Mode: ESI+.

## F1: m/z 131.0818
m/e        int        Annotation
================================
56.0500    30
58.0656    86         C3H8N+ loss of C2H3NO2
60.0561    36
60.0812    24
70.0655    40         C4H8N+ loss of CH3NO2
72.0447    24
72.0811    102        C4H10N+ loss of CHNO2
84.0445    124        C4H6NO+ loss of CH5NO
84.0809    478
85.0761    1000       C4H9N2+ loss of CH2O2
86.0601    65         C4H8NO+ loss of CH3NO
86.0795    46
98.0601    96
102.0550   21
114.0551   37
114.0915   128
115.0868   110
131.0818   688        C5H11N2O2+ precursor
Which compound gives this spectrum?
C5H11N2O2+; most likely C5H10N2O2 as [M+H]+. No structure assigned. Class: Carboxylic acids and derivatives. Confidence 0.92. Eluted at 0.2 min.
Ranked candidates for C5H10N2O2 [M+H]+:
  piperazine-2-carboxylic acid, O=C(O)C1CNCCN1: 0.07
  O=C(O)C1CCCNN1: 0.06
  1-amino-l-proline, NN1CCCC1C(=O)O: 0.04
  2-methylimidazolidine-4-carboxylic acid, CC1NCC(C(=O)O)N1: 0.03
  something else: 0.80

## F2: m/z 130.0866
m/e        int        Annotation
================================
56.0500    20
58.0656    37
60.0560    29
70.0654    96         C4H8N+ loss of C2H4O2
72.0810    38
84.0445    357        C4H6NO+ loss of C2H6O
84.0809    1000       C5H10N+ loss of CH2O2
85.0761    464
86.0601    24
108.0165   29
114.0915   110
130.0865   537        C6H12NO2+ precursor
Which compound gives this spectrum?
C6H12NO2+; most likely C6H11NO2 as [M+H]+. No structure assigned. Class: Carboxylic acids and derivatives. Confidence 0.92. Eluted at 0.3 min.
Ranked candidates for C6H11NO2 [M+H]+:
  Pipecolic acid, O=C(O)C1CCCCN1: 0.29
  something else: 0.71

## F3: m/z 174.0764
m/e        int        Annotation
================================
60.0560    59
70.0654    199        C4H8N+ loss of C3H4O4
72.0811    358        C4H10N+ loss of C3H2O4
82.0653    188        C5H8N+ loss of C2H4O4
84.0445    853        C4H6NO+ loss of C3H6O3
84.0809    425        C5H10N+ loss of C2H2O4
86.0601    101        C4H8NO+ loss of C3H4O3
87.0441    56         C4H7O2+ loss of C3H5NO2
88.0394    240        C3H6NO2+ loss of C4H6O2
102.0550   108        C4H8NO2+ loss of C3H4O2
102.0914   91         C5H12NO+ loss of C2O3
110.0602   74         C6H8NO+ loss of CH2O2 + H2O
112.0758   67         C6H10NO+ loss of CH2O3
113.0710   83
114.0551   148        C5H8NO2+ loss of C2H4O2
116.0343   143        C4H6NO3+ loss of C3H6O
116.0707   143        C5H10NO2+ loss of C2H2O2
118.0864   99         C5H12NO2+ loss of C2O2
128.0708   1000       C6H10NO2+ loss of CH2O2
128.1072   293
129.0483   65
129.0741   62
129.1025   101
130.0502   193        C5H8NO3+ loss of C2H4O
130.0866   198        C6H12NO2+ loss of CO2
134.0450   220        C4H8NO4+ loss of C3H4
140.1073   213
156.0656   740        C7H10NO3+ loss of H2O
156.1020   74
157.0689   71
157.1336   119
158.0448   108        C6H8NO4+ loss of CH4
158.0812   241
158.1176   57
159.0764   130
174.0763   292        C7H12NO4+ precursor
Which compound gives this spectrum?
C7H12NO4+; most likely C7H11NO4 as [M+H]+. No structure assigned. Confidence 0.90. Eluted at 0.3 min.
